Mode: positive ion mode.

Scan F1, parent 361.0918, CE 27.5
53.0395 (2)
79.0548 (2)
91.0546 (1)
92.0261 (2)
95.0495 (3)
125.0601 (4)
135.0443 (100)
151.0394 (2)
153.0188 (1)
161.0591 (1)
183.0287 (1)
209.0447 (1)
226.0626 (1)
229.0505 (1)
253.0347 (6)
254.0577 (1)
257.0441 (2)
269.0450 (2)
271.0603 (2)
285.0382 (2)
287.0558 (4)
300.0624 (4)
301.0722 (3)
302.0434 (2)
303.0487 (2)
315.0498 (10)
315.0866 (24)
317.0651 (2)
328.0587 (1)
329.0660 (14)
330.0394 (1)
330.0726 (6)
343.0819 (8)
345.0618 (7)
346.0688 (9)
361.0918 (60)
Ion C18H17O8+, likely [M+H]+ of C18H16O8; structure open.
Peak formulas, by exact mass: 361.0918 C18H17O8+ (precursor) | 345.0618 C17H13O8+ (loss of CH4) | 343.0819 C18H15O7+ (loss of H2O) | 329.0660 C17H13O7+ (loss of CH4O) | 315.0866 C17H15O6+ (loss of CH2O2) | 315.0498 C16H11O7+ (loss of C2H6O) | 253.0347 C11H9O7+ | 135.0443 C8H7O2+

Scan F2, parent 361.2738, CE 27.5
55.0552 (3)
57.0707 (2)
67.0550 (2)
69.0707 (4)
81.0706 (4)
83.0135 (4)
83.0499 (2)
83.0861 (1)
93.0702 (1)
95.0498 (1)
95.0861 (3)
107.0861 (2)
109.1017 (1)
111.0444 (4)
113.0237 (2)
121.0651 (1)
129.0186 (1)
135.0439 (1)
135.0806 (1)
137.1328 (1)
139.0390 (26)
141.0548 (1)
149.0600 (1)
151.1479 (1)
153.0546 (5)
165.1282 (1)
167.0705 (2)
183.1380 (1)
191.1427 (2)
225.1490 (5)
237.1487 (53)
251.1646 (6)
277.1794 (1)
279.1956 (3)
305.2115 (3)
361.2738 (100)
Composition C23H37O3+; not identified further.
Peak formulas, by exact mass: 361.2738 C23H37O3+ (precursor) | 305.2115 C19H29O3+ (loss of C4H8) | 279.1956 C17H27O3+ (loss of C6H10) | 251.1646 C15H23O3+ | 237.1487 C14H21O3+ | 225.1490 C13H21O3+ | 191.1427 C13H19O+ | 153.0546 C8H9O3+ | 139.0390 C7H7O3+ | 111.0444 C6H7O2+ | 95.0861 C7H11+ | 83.0499 C5H7O+ | 83.0135 C4H3O2+ | 81.0706 C6H9+ | 69.0707 C5H9+ | 55.0552 C4H7+

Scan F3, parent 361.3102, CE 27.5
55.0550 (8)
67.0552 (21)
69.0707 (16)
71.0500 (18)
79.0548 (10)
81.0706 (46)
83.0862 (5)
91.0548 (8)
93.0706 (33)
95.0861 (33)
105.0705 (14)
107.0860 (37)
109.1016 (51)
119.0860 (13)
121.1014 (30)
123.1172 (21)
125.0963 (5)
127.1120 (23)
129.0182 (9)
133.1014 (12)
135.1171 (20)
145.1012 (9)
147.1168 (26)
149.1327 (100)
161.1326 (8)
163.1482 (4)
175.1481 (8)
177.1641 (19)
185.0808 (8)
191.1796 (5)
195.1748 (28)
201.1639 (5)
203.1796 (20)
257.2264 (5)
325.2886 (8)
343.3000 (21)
Composition C24H41O2+; not identified further.
Peak formulas, by exact mass: 343.3000 C24H39O+ (loss of H2O) | 257.2264 C19H29+ | 203.1796 C15H23+ | 201.1639 C15H21+ | 195.1748 C13H23O+ | 191.1796 C14H23+ | 177.1641 C13H21+ | 175.1481 C13H19+ | 163.1482 C12H19+ | 161.1326 C12H17+ | 149.1327 C11H17+ | 147.1168 C11H15+ | 145.1012 C11H13+ | 135.1171 C10H15+ | 133.1014 C10H13+ | 127.1120 C8H15O+ | 125.0963 C8H13O+ | 123.1172 C9H15+ | 121.1014 C9H13+ | 119.0860 C9H11+ | 109.1016 C8H13+ | 107.0860 C8H11+ | 105.0705 C8H9+ | 95.0861 C7H11+ | 93.0706 C7H9+ | 91.0548 C7H7+ | 83.0862 C6H11+ | 81.0706 C6H9+ | 79.0548 C6H7+ | 71.0500 C4H7O+ | 69.0707 C5H9+ | 67.0552 C5H7+ | 55.0550 C4H7+

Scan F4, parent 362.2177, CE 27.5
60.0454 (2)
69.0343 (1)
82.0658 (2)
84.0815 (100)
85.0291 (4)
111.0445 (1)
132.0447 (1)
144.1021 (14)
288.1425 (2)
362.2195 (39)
Precursor ion composition C17H32NO7+; no structure assigned.
Peak formulas, by exact mass: 362.2195 C17H32NO7+ (precursor) | 85.0291 C4H5O2+

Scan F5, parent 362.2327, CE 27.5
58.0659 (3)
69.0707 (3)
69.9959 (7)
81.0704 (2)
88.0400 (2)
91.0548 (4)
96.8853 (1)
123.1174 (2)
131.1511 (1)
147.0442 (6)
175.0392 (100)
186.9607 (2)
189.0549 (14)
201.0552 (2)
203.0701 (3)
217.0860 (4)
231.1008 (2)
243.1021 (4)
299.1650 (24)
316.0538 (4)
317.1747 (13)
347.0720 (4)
Ion C21H32NO4+, likely [M+NH4]+ of C21H28O4; structure open.
Peak formulas, by exact mass: 317.1747 C19H25O4+ (loss of C2H7N) | 299.1650 C19H23O3+ (loss of C2H9NO) | 217.0860 C13H13O3+ | 189.0549 C11H9O3+ | 175.0392 C10H7O3+ | 147.0442 C9H7O2+
Structure candidates for C21H28O4 [M+NH4]+, most likely first: CCOC(C)(C)CCCC(C)=CCc1cc2ccc(=O)oc2cc1O (in silico) (0.12) | something else (0.88)

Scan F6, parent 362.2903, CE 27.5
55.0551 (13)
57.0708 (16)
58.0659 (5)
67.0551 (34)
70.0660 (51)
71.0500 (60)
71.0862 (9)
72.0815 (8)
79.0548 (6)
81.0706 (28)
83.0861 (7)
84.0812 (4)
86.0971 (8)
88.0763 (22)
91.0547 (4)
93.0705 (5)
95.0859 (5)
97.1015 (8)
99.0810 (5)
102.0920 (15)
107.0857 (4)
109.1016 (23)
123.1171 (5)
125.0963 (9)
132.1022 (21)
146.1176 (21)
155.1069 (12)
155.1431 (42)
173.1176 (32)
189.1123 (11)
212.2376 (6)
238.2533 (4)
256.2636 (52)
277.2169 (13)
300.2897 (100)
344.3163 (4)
Composition C19H40NO5+; not identified further.
Peak formulas, by exact mass: 300.2897 C18H38NO2+ (loss of CH2O3) | 277.2169 C18H29O2+ (loss of CH11NO3) | 256.2636 C16H34NO+ | 238.2533 C16H32N+ | 212.2376 C14H30N+ | 189.1123 C9H17O4+ | 173.1176 C9H17O3+ | 155.1431 C10H19O+ | 155.1069 C9H15O2+ | 125.0963 C8H13O+ | 123.1171 C9H15+ | 109.1016 C8H13+ | 107.0857 C8H11+ | 99.0810 C6H11O+ | 97.1015 C7H13+ | 95.0859 C7H11+ | 93.0705 C7H9+ | 83.0861 C6H11+ | 81.0706 C6H9+ | 79.0548 C6H7+ | 71.0862 C5H11+ | 71.0500 C4H7O+ | 67.0551 C5H7+ | 57.0708 C4H9+ | 55.0551 C4H7+

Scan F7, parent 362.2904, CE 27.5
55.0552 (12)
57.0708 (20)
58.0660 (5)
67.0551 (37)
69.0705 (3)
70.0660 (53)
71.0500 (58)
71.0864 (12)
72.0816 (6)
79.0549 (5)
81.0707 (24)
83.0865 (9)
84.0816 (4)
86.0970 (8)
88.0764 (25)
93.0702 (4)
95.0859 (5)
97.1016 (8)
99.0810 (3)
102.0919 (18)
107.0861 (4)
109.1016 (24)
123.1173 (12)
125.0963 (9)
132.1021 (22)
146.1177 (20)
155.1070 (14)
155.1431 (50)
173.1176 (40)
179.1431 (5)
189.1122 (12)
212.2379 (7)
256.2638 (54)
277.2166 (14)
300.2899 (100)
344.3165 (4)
Composition C19H40NO5+; not identified further.
Peak formulas, by exact mass: 300.2899 C18H38NO2+ (loss of CH2O3) | 277.2166 C18H29O2+ (loss of CH11NO3) | 256.2638 C16H34NO+ | 212.2379 C14H30N+ | 189.1122 C9H17O4+ | 179.1431 C12H19O+ | 173.1176 C9H17O3+ | 155.1431 C10H19O+ | 155.1070 C9H15O2+ | 125.0963 C8H13O+ | 123.1173 C9H15+ | 109.1016 C8H13+ | 107.0861 C8H11+ | 97.1016 C7H13+ | 95.0859 C7H11+ | 83.0865 C6H11+ | 81.0707 C6H9+ | 79.0549 C6H7+ | 71.0864 C5H11+ | 71.0500 C4H7O+ | 67.0551 C5H7+ | 57.0708 C4H9+ | 55.0552 C4H7+

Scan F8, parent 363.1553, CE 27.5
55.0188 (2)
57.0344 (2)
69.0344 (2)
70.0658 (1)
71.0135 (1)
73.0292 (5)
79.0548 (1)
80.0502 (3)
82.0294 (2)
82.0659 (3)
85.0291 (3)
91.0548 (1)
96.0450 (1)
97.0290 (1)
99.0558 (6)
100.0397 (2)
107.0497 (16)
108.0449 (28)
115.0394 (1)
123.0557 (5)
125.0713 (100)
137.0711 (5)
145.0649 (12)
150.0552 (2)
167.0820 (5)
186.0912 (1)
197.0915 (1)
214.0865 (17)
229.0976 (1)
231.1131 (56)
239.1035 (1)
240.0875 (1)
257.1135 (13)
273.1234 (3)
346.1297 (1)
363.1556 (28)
Ion C18H23N2O6+, likely [M+H]+ of C18H22N2O6; structure open.
Peak formulas, by exact mass: 363.1556 C18H23N2O6+ (precursor) | 257.1135 C11H17N2O5+ | 231.1131 C13H15N2O2+ | 214.0865 C13H12NO2+ | 167.0820 C8H11N2O2+ | 145.0649 C10H9O+ | 137.0711 C7H9N2O+ | 125.0713 C6H9N2O+ | 123.0557 C6H7N2O+ | 108.0449 C6H6NO+ | 107.0497 C7H7O+ | 99.0558 C4H7N2O+ | 73.0292 C3H5O2+

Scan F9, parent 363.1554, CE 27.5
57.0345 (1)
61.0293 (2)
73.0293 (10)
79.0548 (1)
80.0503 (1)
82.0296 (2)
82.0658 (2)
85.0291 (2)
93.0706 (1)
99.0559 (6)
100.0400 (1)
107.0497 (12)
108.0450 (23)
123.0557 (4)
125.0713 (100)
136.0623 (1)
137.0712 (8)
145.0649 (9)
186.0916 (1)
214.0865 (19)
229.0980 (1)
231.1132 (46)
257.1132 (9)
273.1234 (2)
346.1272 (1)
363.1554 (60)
Ion C18H23N2O6+, likely [M+H]+ of C18H22N2O6; structure open.
Peak formulas, by exact mass: 363.1554 C18H23N2O6+ (precursor) | 257.1132 C11H17N2O5+ | 231.1132 C13H15N2O2+ | 214.0865 C13H12NO2+ | 145.0649 C10H9O+ | 137.0712 C7H9N2O+ | 125.0713 C6H9N2O+ | 123.0557 C6H7N2O+ | 108.0450 C6H6NO+ | 107.0497 C7H7O+ | 99.0559 C4H7N2O+ | 73.0293 C3H5O2+

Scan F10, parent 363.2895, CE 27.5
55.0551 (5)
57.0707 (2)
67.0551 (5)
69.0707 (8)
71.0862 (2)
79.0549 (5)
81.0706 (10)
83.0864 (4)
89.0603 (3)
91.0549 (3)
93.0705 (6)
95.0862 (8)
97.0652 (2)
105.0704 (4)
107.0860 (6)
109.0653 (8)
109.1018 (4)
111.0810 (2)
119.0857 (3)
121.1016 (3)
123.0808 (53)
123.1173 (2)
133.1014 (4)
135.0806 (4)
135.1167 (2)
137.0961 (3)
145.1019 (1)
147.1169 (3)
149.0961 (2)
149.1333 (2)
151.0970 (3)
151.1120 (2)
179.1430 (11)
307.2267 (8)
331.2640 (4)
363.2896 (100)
Ion C23H39O3+, likely [M+H]+ of C23H38O3; structure open.
Peak formulas, by exact mass: 363.2896 C23H39O3+ (precursor) | 331.2640 C22H35O2+ (loss of CH4O) | 307.2267 C19H31O3+ (loss of C4H8) | 179.1430 C12H19O+ | 149.1333 C11H17+ | 147.1169 C11H15+ | 137.0961 C9H13O+ | 135.0806 C9H11O+ | 133.1014 C10H13+ | 123.0808 C8H11O+ | 121.1016 C9H13+ | 119.0857 C9H11+ | 111.0810 C7H11O+ | 109.1018 C8H13+ | 109.0653 C7H9O+ | 107.0860 C8H11+ | 105.0704 C8H9+ | 97.0652 C6H9O+ | 95.0862 C7H11+ | 93.0705 C7H9+ | 91.0549 C7H7+ | 83.0864 C6H11+ | 81.0706 C6H9+ | 79.0549 C6H7+ | 71.0862 C5H11+ | 69.0707 C5H9+ | 67.0551 C5H7+ | 55.0551 C4H7+
Structure candidates for C23H38O3 [M+H]+, most likely first: methyl 11-(3,4-dimethyl-5-pentylfuran-2-yl)undec-10-enoate, CCCCCc1oc(C=CCCCCCCCCC(=O)OC)c(C)c1C (0.29) | something else (0.71)

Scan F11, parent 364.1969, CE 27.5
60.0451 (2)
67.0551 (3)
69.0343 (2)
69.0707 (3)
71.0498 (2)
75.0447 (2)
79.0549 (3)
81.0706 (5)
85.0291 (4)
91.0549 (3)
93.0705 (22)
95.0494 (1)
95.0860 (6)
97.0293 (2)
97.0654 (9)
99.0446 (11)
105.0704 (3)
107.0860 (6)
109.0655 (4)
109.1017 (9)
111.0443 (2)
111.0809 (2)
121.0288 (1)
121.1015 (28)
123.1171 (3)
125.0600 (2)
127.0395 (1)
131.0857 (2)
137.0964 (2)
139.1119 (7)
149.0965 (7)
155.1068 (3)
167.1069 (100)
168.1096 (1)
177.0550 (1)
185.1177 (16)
Ion C16H30NO8+, likely [M+NH4]+ of C16H26O8; structure open.
Peak formulas, by exact mass: 185.1177 C10H17O3+ | 167.1069 C10H15O2+ | 149.0965 C10H13O+ | 139.1119 C9H15O+ | 121.1015 C9H13+ | 109.1017 C8H13+ | 107.0860 C8H11+ | 99.0446 C5H7O2+ | 97.0654 C6H9O+ | 95.0860 C7H11+ | 93.0705 C7H9+ | 81.0706 C6H9+

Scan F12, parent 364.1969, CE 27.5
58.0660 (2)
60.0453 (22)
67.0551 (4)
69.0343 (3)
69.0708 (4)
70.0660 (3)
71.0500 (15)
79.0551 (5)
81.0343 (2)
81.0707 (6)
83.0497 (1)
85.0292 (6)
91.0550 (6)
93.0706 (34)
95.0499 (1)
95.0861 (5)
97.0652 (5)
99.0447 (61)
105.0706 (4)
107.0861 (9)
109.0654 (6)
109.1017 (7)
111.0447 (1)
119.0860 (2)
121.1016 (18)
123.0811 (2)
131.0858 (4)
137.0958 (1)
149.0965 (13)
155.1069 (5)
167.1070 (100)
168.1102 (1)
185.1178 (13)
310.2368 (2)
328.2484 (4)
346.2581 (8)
Composition C16H30NO8+; not identified further.
Peak formulas, by exact mass: 185.1178 C10H17O3+ | 167.1070 C10H15O2+ | 155.1069 C9H15O2+ | 149.0965 C10H13O+ | 131.0858 C10H11+ | 121.1016 C9H13+ | 109.1017 C8H13+ | 109.0654 C7H9O+ | 107.0861 C8H11+ | 99.0447 C5H7O2+ | 97.0652 C6H9O+ | 95.0861 C7H11+ | 93.0706 C7H9+ | 91.0550 C7H7+ | 85.0292 C4H5O2+ | 81.0707 C6H9+ | 79.0551 C6H7+ | 71.0500 C4H7O+

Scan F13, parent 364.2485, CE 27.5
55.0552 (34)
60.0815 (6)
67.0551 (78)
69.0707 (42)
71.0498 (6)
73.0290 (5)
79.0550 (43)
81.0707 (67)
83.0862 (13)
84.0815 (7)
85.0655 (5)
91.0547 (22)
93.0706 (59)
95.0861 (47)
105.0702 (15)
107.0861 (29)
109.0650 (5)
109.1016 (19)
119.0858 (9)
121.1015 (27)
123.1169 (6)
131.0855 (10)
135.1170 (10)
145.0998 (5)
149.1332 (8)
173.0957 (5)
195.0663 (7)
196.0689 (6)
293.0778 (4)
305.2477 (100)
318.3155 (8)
Composition C21H34NO4+; not identified further.
Peak formulas, by exact mass: 305.2477 C20H33O2+ (loss of CHNO2) | 195.0663 C10H11O4+ | 173.0957 C12H13O+ | 149.1332 C11H17+ | 135.1170 C10H15+ | 131.0855 C10H11+ | 123.1169 C9H15+ | 121.1015 C9H13+ | 119.0858 C9H11+ | 109.1016 C8H13+ | 109.0650 C7H9O+ | 107.0861 C8H11+ | 105.0702 C8H9+ | 95.0861 C7H11+ | 93.0706 C7H9+ | 91.0547 C7H7+ | 85.0655 C5H9O+ | 83.0862 C6H11+ | 81.0707 C6H9+ | 79.0550 C6H7+ | 73.0290 C3H5O2+ | 71.0498 C4H7O+ | 69.0707 C5H9+ | 67.0551 C5H7+ | 55.0552 C4H7+

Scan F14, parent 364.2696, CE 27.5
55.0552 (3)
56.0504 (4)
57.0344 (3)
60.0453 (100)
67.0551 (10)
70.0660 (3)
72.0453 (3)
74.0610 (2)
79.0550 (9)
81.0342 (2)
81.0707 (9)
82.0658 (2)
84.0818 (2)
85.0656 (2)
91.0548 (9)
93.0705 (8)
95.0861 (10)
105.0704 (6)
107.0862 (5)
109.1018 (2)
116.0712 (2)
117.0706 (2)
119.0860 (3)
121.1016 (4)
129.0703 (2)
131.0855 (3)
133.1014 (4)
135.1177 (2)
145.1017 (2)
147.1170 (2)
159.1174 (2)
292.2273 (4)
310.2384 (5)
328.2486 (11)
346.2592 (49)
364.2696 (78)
Ion C18H38NO6+, likely [M+H]+ of C18H37NO6; structure open. Likely class: Pyrrolidines.
Peak formulas, by exact mass: 364.2696 C18H38NO6+ (precursor) | 346.2592 C18H36NO5+ (loss of H2O) | 328.2486 C18H34NO4+ (loss of 2 H2O) | 310.2384 C18H32NO3+ (loss of 3 H2O) | 107.0862 C8H11+ | 105.0704 C8H9+ | 95.0861 C7H11+ | 93.0705 C7H9+ | 91.0548 C7H7+ | 81.0707 C6H9+ | 79.0550 C6H7+ | 67.0551 C5H7+ | 60.0453 C2H6NO+

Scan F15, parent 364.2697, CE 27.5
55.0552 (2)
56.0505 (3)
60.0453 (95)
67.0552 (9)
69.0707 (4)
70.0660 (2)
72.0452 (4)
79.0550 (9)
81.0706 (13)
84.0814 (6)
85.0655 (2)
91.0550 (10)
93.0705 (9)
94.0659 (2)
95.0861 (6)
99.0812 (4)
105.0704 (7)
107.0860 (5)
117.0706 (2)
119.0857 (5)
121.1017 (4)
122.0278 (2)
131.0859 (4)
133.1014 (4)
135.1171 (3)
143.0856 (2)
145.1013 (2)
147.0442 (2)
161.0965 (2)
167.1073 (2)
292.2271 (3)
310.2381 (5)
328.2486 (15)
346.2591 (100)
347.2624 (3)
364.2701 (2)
Ion C18H38NO6+, likely [M+H]+ of C18H37NO6; structure open. Likely class: Pyrrolidines.
Peak formulas, by exact mass: 364.2701 C18H38NO6+ (precursor) | 346.2591 C18H36NO5+ (loss of H2O) | 328.2486 C18H34NO4+ (loss of 2 H2O) | 310.2381 C18H32NO3+ (loss of 3 H2O) | 119.0857 C9H11+ | 107.0860 C8H11+ | 105.0704 C8H9+ | 95.0861 C7H11+ | 93.0705 C7H9+ | 91.0550 C7H7+ | 84.0814 C5H10N+ | 81.0706 C6H9+ | 79.0550 C6H7+ | 72.0452 C3H6NO+ | 67.0552 C5H7+ | 60.0453 C2H6NO+

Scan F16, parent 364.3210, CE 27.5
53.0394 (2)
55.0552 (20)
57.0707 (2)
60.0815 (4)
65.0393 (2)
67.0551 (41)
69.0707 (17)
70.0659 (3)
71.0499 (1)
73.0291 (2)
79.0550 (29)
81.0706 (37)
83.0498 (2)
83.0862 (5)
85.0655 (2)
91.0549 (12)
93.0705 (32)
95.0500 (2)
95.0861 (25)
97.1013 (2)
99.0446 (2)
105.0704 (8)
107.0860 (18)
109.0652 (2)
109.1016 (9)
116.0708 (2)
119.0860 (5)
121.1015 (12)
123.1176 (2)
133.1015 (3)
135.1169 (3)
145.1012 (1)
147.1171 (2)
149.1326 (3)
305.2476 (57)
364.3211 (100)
Ion C23H42NO2+, likely [M]+ of C23H42NO2; structure open. Likely class: Organonitrogen compounds.
Peak formulas, by exact mass: 364.3211 C23H42NO2+ (precursor) | 305.2476 C20H33O2+ (loss of C3H9N) | 149.1326 C11H17+ | 135.1169 C10H15+ | 133.1015 C10H13+ | 121.1015 C9H13+ | 119.0860 C9H11+ | 109.1016 C8H13+ | 107.0860 C8H11+ | 105.0704 C8H9+ | 95.0861 C7H11+ | 93.0705 C7H9+ | 91.0549 C7H7+ | 83.0862 C6H11+ | 81.0706 C6H9+ | 79.0550 C6H7+ | 70.0659 C4H8N+ | 69.0707 C5H9+ | 67.0551 C5H7+ | 60.0815 C3H10N+ | 55.0552 C4H7+ | 53.0394 C4H5+

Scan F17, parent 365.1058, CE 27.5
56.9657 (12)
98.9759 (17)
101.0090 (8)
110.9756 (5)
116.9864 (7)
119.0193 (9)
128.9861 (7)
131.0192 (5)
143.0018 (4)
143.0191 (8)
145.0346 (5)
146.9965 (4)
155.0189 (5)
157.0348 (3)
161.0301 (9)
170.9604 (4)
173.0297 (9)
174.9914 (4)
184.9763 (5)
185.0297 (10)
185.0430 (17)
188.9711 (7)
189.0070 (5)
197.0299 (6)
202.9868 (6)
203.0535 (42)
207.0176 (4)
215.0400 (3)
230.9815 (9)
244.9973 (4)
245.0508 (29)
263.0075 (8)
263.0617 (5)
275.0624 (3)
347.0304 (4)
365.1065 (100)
Composition C12H22NaO11+; not identified further. Likely class: Organooxygen compounds.
Peak formulas, by exact mass: 365.1065 C12H22NaO11+ (precursor) | 275.0624 C7H15O11+ (loss of C5H7Na) | 263.0617 C6H15O11+ | 245.0508 C6H13O10+ | 215.0400 C5H11O9+ | 203.0535 C6H12NaO6+ | 197.0299 C5H9O8+ | 185.0430 C6H10NaO5+ | 185.0297 C4H9O8+ | 173.0297 C3H9O8+ | 157.0348 C3H9O7+ | 155.0189 C3H7O7+ | 143.0191 C2H7O7+

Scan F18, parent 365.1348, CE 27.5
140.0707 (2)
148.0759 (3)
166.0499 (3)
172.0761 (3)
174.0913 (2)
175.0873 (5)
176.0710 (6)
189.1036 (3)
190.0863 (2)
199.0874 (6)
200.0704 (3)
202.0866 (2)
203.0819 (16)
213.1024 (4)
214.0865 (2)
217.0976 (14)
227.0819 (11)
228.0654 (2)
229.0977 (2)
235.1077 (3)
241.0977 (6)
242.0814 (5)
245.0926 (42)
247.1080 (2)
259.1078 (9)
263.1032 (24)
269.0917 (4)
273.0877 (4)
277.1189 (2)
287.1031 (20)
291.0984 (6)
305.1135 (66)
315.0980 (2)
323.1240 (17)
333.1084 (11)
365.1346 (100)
Ion C17H21N2O7+, likely [M+H]+ of C17H20N2O7; structure open.
Peak formulas, by exact mass: 365.1346 C17H21N2O7+ (precursor) | 333.1084 C16H17N2O6+ (loss of CH4O) | 323.1240 C15H19N2O6+ (loss of C2H2O) | 305.1135 C15H17N2O5+ (loss of C2H4O2) | 291.0984 C14H15N2O5+ (loss of C3H6O2) | 287.1031 C15H15N2O4+ (loss of C2H6O3) | 273.0877 C14H13N2O4+ (loss of C3H8O3) | 263.1032 C13H15N2O4+ | 259.1078 C14H15N2O3+ | 245.0926 C13H13N2O3+ | 242.0814 C14H12NO3+ | 241.0977 C14H13N2O2+ | 235.1077 C12H15N2O3+ | 227.0819 C13H11N2O2+ | 217.0976 C12H13N2O2+ | 213.1024 C13H13N2O+ | 203.0819 C11H11N2O2+ | 200.0704 C12H10NO2+ | 199.0874 C12H11N2O+ | 189.1036 C11H13N2O+ | 176.0710 C10H10NO2+ | 175.0873 C10H11N2O+ | 172.0761 C11H10NO+ | 166.0499 C8H8NO3+ | 148.0759 C9H10NO+

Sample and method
Study organism: Zanthoxylum armatum
Mass spectrometer: Q Exactive
Project: Reference metabolome of Zanthoxylum armatum, several tissues, redundant spectra removed
